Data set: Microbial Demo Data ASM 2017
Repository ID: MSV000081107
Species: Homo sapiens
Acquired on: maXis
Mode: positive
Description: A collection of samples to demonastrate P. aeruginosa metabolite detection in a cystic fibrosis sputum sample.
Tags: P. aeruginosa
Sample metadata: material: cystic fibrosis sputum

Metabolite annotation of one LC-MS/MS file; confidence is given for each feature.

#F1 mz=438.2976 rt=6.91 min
[moz:84.0811 | I:4.29 | assignment:C5H10N+; moz:96.9135 | I:4.36; moz:118.0816 | I:4.22; moz:124.0219 | I:4.57; moz:124.9996 | I:8.22 | assignment:C2H6O4P+; moz:142.0299 | I:4.29; moz:155.0088 | I:11.18; moz:266.2835 | I:100.00 | assignment:C18H36N+ (C3H9O6P lost); moz:267.2855 | I:34.72; moz:268.2687 | I:4.64; moz:268.2946 | I:5.06; moz:269.8044 | I:4.64; moz:276.8968 | I:5.41; moz:284.2944 | I:34.01 | assignment:C18H38NO+ (C3H7O5P lost); moz:285.2999 | I:7.94; moz:364.2670 | I:9.20; moz:420.2889 | I:9.20; moz:438.2924 | I:6.68]
Result: Ion C21H45NO6P+, likely [M+H]+ of C21H44NO6P; structure open. Class: Glycerophospholipids. Estimated probability 0.93.

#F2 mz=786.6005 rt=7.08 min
[moz:124.9999 | I:5.89 | assignment:C2H6O4P+; moz:164.0120 | I:4.83; moz:164.0935 | I:5.10; moz:184.0171 | I:4.10; moz:184.0732 | I:100.00; moz:185.0730 | I:12.24; moz:605.5520 | I:10.06 | assignment:C39H73O4+ (C5H12NO4P lost); moz:786.6022 | I:7.87 | assignment:C44H85NO8P+ precursor]
Result: Ion formula C44H85NO8P+; adduct and structure open. Estimated probability 0.95.

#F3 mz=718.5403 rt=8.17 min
[moz:47.9765 | I:13.31; moz:89.0573 | I:20.83; moz:128.8335 | I:12.79; moz:184.0730 | I:100.00; moz:185.0375 | I:14.67; moz:185.0757 | I:10.58; moz:216.9135 | I:10.24; moz:219.2032 | I:10.75; moz:239.2377 | I:10.92 | assignment:C16H31O+; moz:284.9864 | I:13.31; moz:308.2873 | I:13.99; moz:352.8994 | I:11.60; moz:574.5403 | I:11.26 | assignment:C34H72NO5+ (C5H5O3P lost); moz:577.5182 | I:55.27 | assignment:C37H69O4+ (C2H8NO4P lost); moz:578.5173 | I:23.38; moz:579.5236 | I:16.38; moz:580.2963 | I:10.58; moz:607.5743 | I:12.29]
Result: Ion formula C39H77NO8P+; adduct and structure open. Class: Glycerophospholipids. Estimated probability 0.99.
